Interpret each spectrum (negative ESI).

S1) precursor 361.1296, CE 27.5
strong (>30%): 108.0218 [C6H4O2-•] 123.0453 [C7H7O2-] 191.0350 [C10H7O4-] 219.0661 [C12H11O4-] 237.0769 [C12H13O5-]
medium (5-30%): 149.0608 [C9H9O2-] 177.0558 [C10H9O3-] 193.0507 [C10H9O4-] 361.1290 [C19H21O7- precursor]
weak (<5%): 163.0401 [C9H7O3-] 191.0710 [C11H11O3-] 343.1178
Interpretation: Composition C19H21O7-; not identified further. Confidence 0.99.

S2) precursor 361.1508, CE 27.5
strong (>30%): 155.1079 [C9H15O2-] 199.0977 [C10H15O4-]
medium (5-30%): 59.0137 [C2H3O2-] 69.0661 71.0140 [C3H3O2-] 73.0295 [C3H5O2-] 87.0454 [C4H7O2-] 101.0245 [C4H5O3-] 137.0974 [C9H13O-] 156.1115 200.1015 241.1085 [C12H17O5-] 301.1301 [C14H21O7- (C2H4O2 lost)]
weak (<5%): 85.0296 181.0875 [C10H13O3-]
Interpretation: Composition C16H25O9-; not identified further. Confidence 1.00.

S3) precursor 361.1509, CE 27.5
strong (>30%): 155.1079 [C9H15O2-] 199.0977 [C10H15O4-]
medium (5-30%): 59.0138 [C2H3O2-] 87.0453 [C4H7O2-] 101.0245 [C4H5O3-] 137.0974 [C9H13O-] 200.1011 241.1082 [C12H17O5-] 301.1291 [C14H21O7- (C2H4O2 lost)]
weak (<5%): 71.0139 [C3H3O2-] 73.0295 [C3H5O2-] 156.1111 169.1229 [C10H17O2-] 181.0871 [C10H13O3-] 213.1135
Interpretation: Ion C16H25O9-, likely [M-H]- of C16H26O9; structure open. Confidence 0.97.
Chance of each structure for C16H26O9 [M-H]-: CC(=CCCC(C)CC(=O)O)C(=O)OC1OC(CO)C(O)C(O)C1O (in silico), p=7%; CC(CC=CCC(C)C(=O)OC1OC(CO)C(O)C(O)C1O)C(=O)O (in silico), p=3%; not listed, p=90%

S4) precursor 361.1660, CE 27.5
strong (>30%): 167.0714 [C9H11O3-]
medium (5-30%): 121.0296 [C7H5O2-] 122.0376 166.0636 [C9H10O3-•]
weak (<5%): 168.0748 361.1653 [C20H25O6- precursor]
Interpretation: Level 3: related to the [M-H]- ion of Hexahydrocurcumin, COc1cc(CCC(=O)CC(O)CCc2ccc(O)c(OC)c2)ccc1O, with -C (-12.0000 Da). So [M-H]- of C20H26O6. Treat the relationship as a lead only.

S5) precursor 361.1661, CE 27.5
strong (>30%): 121.0297 [C7H5O2- (piece *c1ccc(O)c(OC)c1)] 165.0558 [C9H9O3-] 361.1657 [C20H25O6- precursor]
medium (5-30%): 109.0297 [C6H5O2-] 122.0376 [C7H6O2-•] 135.0453 [C8H7O2- (piece *Cc1ccc(O)c(OC)c1)] 147.0453 [C9H7O2-] 161.0609 [C10H9O2-] 179.0714 [C10H11O3- (piece *C(CO)Cc1ccc(O)c(OC)c1)] 346.1421 [C19H22O6-•]
weak (<5%): 93.0347 [C6H5O-] 123.0458 [C7H7O2- (piece *c1ccc(O)c(OC)c1)] 124.0169 136.0532 137.0247 [C7H5O3-] 146.0376 149.0608 [C9H9O2-] 154.0274 180.0790 209.0828 [C11H13O4-] 315.1234 [C18H19O5- (C2H6O lost)] 331.1541
Interpretation: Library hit: Secoisolariciresinol; C20H26O6; [M-H]-; COc1cc(CC(CO)C(CO)Cc2ccc(O)c(OC)c2)ccc1O. Class: Dibenzylbutane lignans.

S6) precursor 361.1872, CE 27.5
strong (>30%): 361.1874 [C17H29O8- precursor]
medium (5-30%): 59.0138 [C2H3O2-] 71.0138 [C3H3O2-] 85.0295 [C4H5O2-] 89.0245 [C3H5O3-] 101.0246 [C4H5O3-] 113.0247 [C5H5O3-] 199.1342 [C11H19O3-]
weak (<5%): 55.0187 [C3H3O-] 57.0344 [C3H5O-] 72.9931 [C2HO3-] 73.0295 [C3H5O2-] 83.0141 [C4H3O2-] 99.0089 [C4H3O3-] 121.0297 [C7H5O2-] 137.0243 [C7H5O3-] 137.0606 [C8H9O2-] 155.1079 [C9H15O2-] 165.0561 [C9H9O3-] 180.0434 181.0507 [C9H9O4-] 181.1236 [C11H17O2-]
Interpretation: Ion C17H29O8-, likely [M-H]- of C17H30O8; structure open. Confidence 0.97.

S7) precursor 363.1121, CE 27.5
strong (>30%): 74.9910 [C2H3OS-] 136.9915 [C3H5O4S-] 363.1123 [C15H23O8S- precursor]
medium (5-30%): 56.9804 [C2HS-] 87.0089 [C3H3O3-] 125.0248 [C6H5O3-] 127.0224 [C6H7OS-] 128.0304
weak (<5%): 72.9932 [C2HO3-] 73.9830 110.0198 118.9809 120.9967 [C3H5O3S-] 184.0981 195.0853 [C11H15OS-] 213.0958 239.0743 257.0853
Interpretation: Best ion formula, uncertain: C15H23O8S-. Confidence 0.51.

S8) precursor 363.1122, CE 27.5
strong (>30%): 74.9910 [C2H3OS-] 136.9915 [C3H5O4S-] 363.1121 [C15H23O8S- precursor]
medium (5-30%): 56.9804 [C2HS-] 87.0089 [C3H3O3-] 110.0198 127.0225 [C6H7OS-] 128.0303 195.0854 [C11H15OS-] 213.0959 [C11H17O2S-] 257.0855 [C12H17O4S-]
weak (<5%): 72.9930 [C2HO3-] 99.0273 118.9810 [C3H3O3S-] 125.0244 129.0381 239.0752 [C12H15O3S-]
Interpretation: Best ion formula, uncertain: C15H23O8S-. Confidence 0.51.

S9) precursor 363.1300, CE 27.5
strong (>30%): 59.0139 [C2H3O2-] 71.0139 [C3H3O2-] 75.0087 [C2H3O3-] 85.0295 [C4H5O2-] 113.0246 [C5H5O3-] 113.0610 [C6H9O2-] 249.0618 [C9H13O8-] 267.0722 [C9H15O9- (C6H8O lost)] 363.1298 [C15H23O10- precursor]
medium (5-30%): 57.0344 [C3H5O-] 72.9931 [C2HO3-] 87.0087 [C3H3O3-] 89.0245 [C3H5O3-] 95.0141 [C5H3O2-] 99.0089 [C4H3O3-] 103.0036 [C3H3O4-] 117.0196 [C4H5O4-] 120.9966 175.0251 [C6H7O6-] 205.0720 [C8H13O6-] 231.0510 [C9H11O7-] 268.0753
Interpretation: Composition C15H23O10-; not identified further. Confidence 1.00.

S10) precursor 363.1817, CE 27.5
strong (>30%): 363.1816 [C20H27O6- precursor]
medium (5-30%): 319.1914 [C19H27O4- (CO2 lost)] 345.1708 [C20H25O5- (H2O lost)]
weak (<5%): 57.0345 [C3H5O-] 59.0139 [C2H3O2-] 71.0138 [C3H3O2-] 83.0503 [C5H7O-] 89.0246 [C3H5O3-] 101.0246 [C4H5O3-] 109.0294 [C6H5O2-] 119.0351 [C4H7O4-] 120.9967 123.0454 [C7H7O2-] 125.0247 [C6H5O3-] 146.0379 149.0614 [C9H9O2-] 165.0557 [C9H9O3-] 167.0716 [C9H11O3-] 169.0145 [C7H5O5-] 179.0710 [C10H11O3-] 183.1028 [C10H15O3-] 346.1747
Interpretation: Ion C20H27O6-, likely [M-H]- of C20H28O6; structure open. Confidence 0.99.

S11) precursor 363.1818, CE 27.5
strong (>30%): 363.1813 [C20H27O6- precursor]
medium (5-30%): 111.0453 [C6H7O2-] 183.0663 [C9H11O4-] 303.1604 [C18H23O4- (C2H4O2 lost)] 345.1707 [C20H25O5- (H2O lost)]
weak (<5%): 57.0345 [C3H5O-] 85.0294 [C4H5O2-] 85.0661 [C5H9O-] 87.0451 [C4H7O2-] 95.0139 [C5H3O2-] 95.0504 [C6H7O-] 113.0248 [C5H5O3-] 137.0971 [C9H13O-] 165.0559 [C9H9O3-] 181.0873 [C10H13O3-] 207.1396 [C13H19O2-] 223.0982 [C12H15O4-] 233.1188 [C14H17O3-] 249.0764 [C13H13O5-] 259.0972 [C15H15O4-] 277.1088 [C15H17O5- (C5H10O lost)] 346.1744
Interpretation: Composition C20H27O6-; not identified further. Confidence 1.00.

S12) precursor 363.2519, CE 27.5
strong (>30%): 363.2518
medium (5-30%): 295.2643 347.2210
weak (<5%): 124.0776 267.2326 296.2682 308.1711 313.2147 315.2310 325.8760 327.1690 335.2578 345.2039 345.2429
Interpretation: Not annotated.

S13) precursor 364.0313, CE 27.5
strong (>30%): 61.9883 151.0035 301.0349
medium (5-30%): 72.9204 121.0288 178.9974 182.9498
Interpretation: Unassigned.

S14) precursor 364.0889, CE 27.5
strong (>30%): 59.0139 [C2H3O2-] 61.9883 71.0139 [C3H3O2-] 85.0295 [C4H5O2-] 89.0245 [C3H5O3-] 101.0246 [C4H5O3-]
medium (5-30%): 73.0294 [C3H5O2-] 75.0092 [C2H3O3-] 96.9696 97.0659 [C6H9O-] 113.0244 [C5H5O3-] 119.0348 [C4H7O4-] 125.0245 [C6H5O3-] 141.0555 [C7H9O3-] 143.0353 [C6H7O4-] 161.0453 [C6H9O5-] 185.0455 [C8H9O5-] 191.0572 [C7H11O6-] 203.0565 [C8H11O6-] 249.0627 [C9H13O8-] 305.0732 321.1202
Interpretation: Best ion formula, uncertain: C13H18NO11-. Confidence 0.60.

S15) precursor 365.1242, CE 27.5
strong (>30%): 111.0453 [C6H7O2-] 183.0663 [C9H11O4-]
medium (5-30%): 59.0138 [C2H3O2-] 69.0370 85.0295 [C4H5O2-] 95.0503 [C6H7O-] 109.0660 [C7H9O-] 113.0611 [C6H9O2-] 155.0717 [C8H11O3-] 181.0508 [C9H9O4-] 207.0665 [C11H11O4-] 231.0662 [C13H11O4-] 259.1342 [C16H19O3-] 261.1132 [C15H17O4-] 303.1238 [C17H19O5- (CH2O3 lost)] 365.1242 [C18H21O8- precursor]
weak (<5%): 85.0660 [C5H9O-] 137.0609 184.0697 209.0828 321.1344 [C17H21O6- (CO2 lost)] 347.1140 [C18H19O7- (H2O lost)]
Interpretation: Ion C18H21O8-, likely [M-H]- of C18H22O8; structure open. Confidence 0.99.

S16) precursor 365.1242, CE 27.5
strong (>30%): 111.0453 [C6H7O2-] 183.0663 [C9H11O4-]
medium (5-30%): 59.0138 [C2H3O2-] 69.0370 85.0295 [C4H5O2-] 95.0503 [C6H7O-] 109.0660 [C7H9O-] 113.0611 [C6H9O2-] 155.0717 [C8H11O3-] 181.0508 [C9H9O4-] 207.0665 [C11H11O4-] 231.0662 [C13H11O4-] 259.1342 [C16H19O3-] 261.1132 [C15H17O4-] 303.1238 [C17H19O5- (CH2O3 lost)] 365.1242 [C18H21O8- precursor]
weak (<5%): 85.0660 [C5H9O-] 137.0609 184.0697 209.0828 321.1344 [C17H21O6- (CO2 lost)] 347.1140 [C18H19O7- (H2O lost)]
Interpretation: Ion C18H21O8-, likely [M-H]- of C18H22O8; structure open. Confidence 0.99.

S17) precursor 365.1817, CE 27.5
strong (>30%): 365.1815 [C16H29O9- precursor]
medium (5-30%): 59.0138 [C2H3O2-] 71.0138 [C3H3O2-] 85.0295 [C4H5O2-] 101.0246 [C4H5O3-] 113.0245 [C5H5O3-] 203.1288 [C10H19O4-]
weak (<5%): 55.0187 [C3H3O-] 57.0344 [C3H5O-] 69.0730 72.9930 [C2HO3-] 73.0295 [C3H5O2-] 83.0141 [C4H3O2-] 87.0085 [C3H3O3-] 89.0244 [C3H5O3-] 95.0138 [C5H3O2-] 99.0088 [C4H3O3-] 111.0090 [C5H3O3-] 115.0765 [C6H11O2-] 157.1233 [C9H17O2-] 161.0455 [C6H9O5-] 185.1183 [C10H17O3-]
Interpretation: Ion C16H29O9-, likely [M-H]- of C16H30O9; structure open. Confidence 0.95.

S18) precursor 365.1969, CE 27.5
strong (>30%): 87.0452 [C4H7O2-]
medium (5-30%): 365.1969 [C20H29O6- precursor]
weak (<5%): 219.0664 [C12H11O4-] 234.0900 277.1444
Interpretation: Ion C20H29O6-, likely [M-H]- of C20H30O6; structure open. Confidence 0.92.

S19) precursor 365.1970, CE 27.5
strong (>30%): 365.1968 [C20H29O6- precursor]
medium (5-30%): 111.0452 [C6H7O2-] 113.0610 [C6H9O2-] 141.0559 [C7H9O3-] 192.0793 [C11H12O3-•] 347.1865 [C20H27O5- (H2O lost)]
weak (<5%): 59.0138 [C2H3O2-] 69.0373 69.0415 72.9931 [C2HO3-] 83.0508 [C5H7O-] 85.0661 [C5H9O-] 87.0452 [C4H7O2-] 95.0503 [C6H7O-] 97.0660 [C6H9O-] 122.0374 139.0769 [C8H11O2-] 179.0712 [C10H11O3-] 181.0876 [C10H13O3-] 193.0853 195.0656 [C10H11O4-] 215.1444 [C15H19O-]
Interpretation: Ion C20H29O6-, likely [M-H]- of C20H30O6; structure open. Confidence 0.97.

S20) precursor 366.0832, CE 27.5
strong (>30%): 160.0405 [C9H6NO2-]
medium (5-30%): 366.0830 [C16H16NO9- precursor]
weak (<5%): 116.0508 [C8H6N-] 161.0440 204.0303 [C10H6NO4-]
Interpretation: Ion C16H16NO9-, likely [M-H]- of C16H17NO9; structure open. Confidence 1.00.
Chance of each structure for C16H17NO9 [M-H]-: Xanthurenate-8-O-glucoside, O=C(O)c1cc(O)c2cccc(OC3OC(CO)C(O)C(O)C3O)c2n1, p=35%; Zeanoside B, O=C(O)c1cc(=O)[nH]c2c(OC3OC(CO)C(O)C(O)C3O)cccc12, p=16%; O=C(O)c1cc(OC2OC(CO)C(O)C(O)C2O)nc2c(O)cccc12 (in silico), p=3%; not listed, p=46%

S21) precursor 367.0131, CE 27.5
strong (>30%): 135.0453 [C8H7O2-] 151.0038 287.0563 [C15H11O6- (SO3 lost)] 367.0129 [C15H11O9S- precursor]
medium (5-30%): 65.0033 [C4HO-] 107.0140
weak (<5%): 83.0139 [C4H3O2-] 125.0247 [C6H5O3-] 152.0071 288.0595
Interpretation: Ion C15H11O9S-, likely [M-H]- of C15H12O9S; structure open. Likely class: Flavonoids. Confidence 0.99.
Chance of each structure for C15H12O9S [M-H]-: O=C1CC(c2ccc(O)c(OS(=O)(=O)O)c2)Oc2cc(O)cc(O)c21 (in silico), p=6%; O=C1CC(c2ccc(OS(=O)(=O)O)c(O)c2)Oc2cc(O)cc(O)c21 (in silico), p=5%; not listed, p=89%

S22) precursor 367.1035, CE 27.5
strong (>30%): 219.0662 [C12H11O4-] 247.0611 [C13H11O5-] 367.1034 [C17H19O9- precursor]
medium (5-30%): 59.0138 [C2H3O2-] 85.0295 [C4H5O2-] 191.0562 [C7H11O6-] 204.0427 [C11H8O4-•] 205.0505 [C11H9O4-] 217.0501 [C12H9O4-] 231.0666 [C13H11O4-] 248.0647 259.0612 [C14H11O5-] 277.0718 [C14H13O6- (C3H6O3 lost)]
weak (<5%): 71.0139 [C3H3O2-] 175.0765 204.0784 220.0698
Interpretation: Ion C17H19O9-, likely [M-H]- of C17H20O9; structure open. Confidence 0.98.

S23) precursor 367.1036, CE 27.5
strong (>30%): 191.0562 [C7H11O6-] 219.0663 [C12H11O4-] 247.0612 [C13H11O5-] 367.1034 [C17H19O9- precursor]
medium (5-30%): 59.0138 [C2H3O2-] 85.0295 [C4H5O2-] 93.0348 [C6H5O-] 109.0661 [C7H9O-] 123.0455 [C7H7O2-] 134.0373 151.0766 [C9H11O2-] 163.0403 [C9H7O3-] 173.0459 [C7H9O5-] 193.0870 [C11H13O3-] 204.0427 [C11H8O4-•] 220.0699 248.0650 323.1136 [C16H19O7- (CO2 lost)]
weak (<5%): 71.0136 [C3H3O2-] 87.0088 [C3H3O3-] 235.0974 263.0924 [C14H15O5-]
Interpretation: Ion C17H19O9-, likely [M-H]- of C17H20O9; structure open. Confidence 0.95.

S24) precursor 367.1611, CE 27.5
strong (>30%): 59.0138 [C2H3O2-] 71.0139 [C3H3O2-] 101.0245 [C4H5O3-] 235.1188 [C10H19O6-] 367.1610 [C15H27O10- precursor]
medium (5-30%): 55.0188 [C3H3O-] 73.0295 [C3H5O2-] 83.0139 [C4H3O2-] 85.0295 [C4H5O2-] 89.0245 [C3H5O3-] 99.0089 [C4H3O3-] 113.0246 [C5H5O3-] 161.0457 [C6H9O5-]
weak (<5%): 69.0729 125.0245 159.0299 [C6H7O5-] 236.1227
Interpretation: Composition C15H27O10-; not identified further. Confidence 1.00.

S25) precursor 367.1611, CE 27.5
strong (>30%): 59.0138 [C2H3O2-] 71.0139 [C3H3O2-] 85.0296 [C4H5O2-] 89.0245 [C3H5O3-] 101.0245 [C4H5O3-] 235.1187 [C10H19O6-] 367.1610 [C15H27O10- precursor]
medium (5-30%): 55.0188 [C3H3O-] 57.0346 [C3H5O-] 73.0296 [C3H5O2-] 83.0140 [C4H3O2-] 99.0089 [C4H3O3-] 113.0245 [C5H5O3-] 131.0351 [C5H7O4-] 149.0456 [C5H9O5-] 159.0303 [C6H7O5-] 161.0456 [C6H9O5-] 236.1224
weak (<5%): 87.0087 [C3H3O3-] 119.0351 [C4H7O4-] 125.0246 [C6H5O3-] 143.0353 [C6H7O4-]
Interpretation: Composition C15H27O10-; not identified further. Confidence 1.00.

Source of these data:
Organism listed for the study: Callistemon rigidus
Acquired on: Q Exactive
Study: Reference metabolome of Callistemon rigidus, several tissues, redundant spectra removed
